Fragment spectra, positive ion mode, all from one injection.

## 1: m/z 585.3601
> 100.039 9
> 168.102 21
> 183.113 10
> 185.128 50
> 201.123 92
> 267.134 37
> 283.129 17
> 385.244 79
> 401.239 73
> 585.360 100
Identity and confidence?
C27H48N6O8, [M+H]+: dehydroxynocardamine or an isomer (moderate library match). O=C1CCC(=O)NCCCCCN(O)C(=O)CCC(=O)NCCCCCN(O)C(=O)CCC(=O)NCCCCCN1. Compound class: Macrolactams. Retention time: 2.5 min.
Assigned peaks: m/z 100.039 C4H6NO2+ | m/z 168.102 C9H14NO2+ | m/z 183.113 C9H15N2O2+ | m/z 185.128 C9H17N2O2+ | m/z 201.123 C9H17N2O3+ | m/z 267.134 C13H19N2O4+ | m/z 283.129 C13H19N2O5+ | m/z 385.244 C18H33N4O5+ | m/z 401.239 C18H33N4O6+ | m/z 585.360 precursor

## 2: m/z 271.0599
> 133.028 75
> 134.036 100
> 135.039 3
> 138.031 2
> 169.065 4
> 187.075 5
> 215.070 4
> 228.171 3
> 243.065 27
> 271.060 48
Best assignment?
Ion formula C15H11O5+; adduct and structure open. Retention time: 1.7 min.
Assigned peaks: m/z 133.028 C8H5O2+ | m/z 134.036 C8H6O2+• | m/z 169.065 C12H9O+ | m/z 187.075 C12H11O2+ (loss of C3O3) | m/z 215.070 C13H11O3+ (loss of C2O2) | m/z 243.065 C14H11O4+ (loss of CO) | m/z 271.060 precursor

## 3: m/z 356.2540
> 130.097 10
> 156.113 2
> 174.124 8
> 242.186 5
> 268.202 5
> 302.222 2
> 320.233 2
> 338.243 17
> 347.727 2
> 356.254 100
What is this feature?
Ion C18H34N3O4+, likely [M+H]+ of C18H33N3O4; structure open. Retention time: 1.9 min.
Assigned peaks: m/z 130.097 C5H12N3O+ | m/z 156.113 C7H14N3O+ | m/z 174.124 C7H16N3O2+ | m/z 242.186 C12H24N3O2+ | m/z 268.202 C14H26N3O2+ (loss of C4H8O2) | m/z 302.222 C18H28N3O+ (loss of 3 H2O) | m/z 320.233 C18H30N3O2+ (loss of 2 H2O) | m/z 338.243 C18H32N3O3+ (loss of H2O) | m/z 356.254 precursor

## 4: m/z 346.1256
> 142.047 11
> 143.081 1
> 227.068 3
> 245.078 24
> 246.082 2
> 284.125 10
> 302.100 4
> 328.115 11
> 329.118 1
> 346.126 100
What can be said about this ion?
Ion C16H21NNaO6+, likely [M+Na]+ of C16H21NO6; structure open. Likely class: Carboxylic acids and derivatives. Retention time: 2.2 min.
Assigned peaks: m/z 142.047 C4H9NNaO3+ | m/z 227.068 C12H12NaO3+ | m/z 245.078 C12H14NaO4+ | m/z 284.125 C15H19NNaO3+ (loss of CH2O3) | m/z 302.100 C14H17NNaO5+ (loss of C2H4O) | m/z 328.115 C16H19NNaO5+ (loss of H2O) | m/z 346.126 precursor

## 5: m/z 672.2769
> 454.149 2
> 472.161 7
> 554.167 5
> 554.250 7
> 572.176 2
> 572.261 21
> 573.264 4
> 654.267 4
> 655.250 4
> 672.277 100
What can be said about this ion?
Best formula C32H36F3N7O6 as [M+H]+; not identified further. Retention time: 1.6 min.
Assigned peaks: m/z 572.176 C27H25F3N5O6+ | m/z 654.267 C32H35F3N7O5+ (loss of H2O) | m/z 655.250 C32H34F3N6O6+ (loss of NH3) | m/z 672.277 precursor

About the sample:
Sample origin: Streptomyces sp.
Mass spectrometer: Q Exactive
Run details: method: C18 reversed phase, positive mode DDA, Q Exactive; time: 14 days; medium: ISP-2 agar; extract: methanol; material: culture extract
Dataset: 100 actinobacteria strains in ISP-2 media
Tags: Streptomyces, Natural Products, Actinobacteria
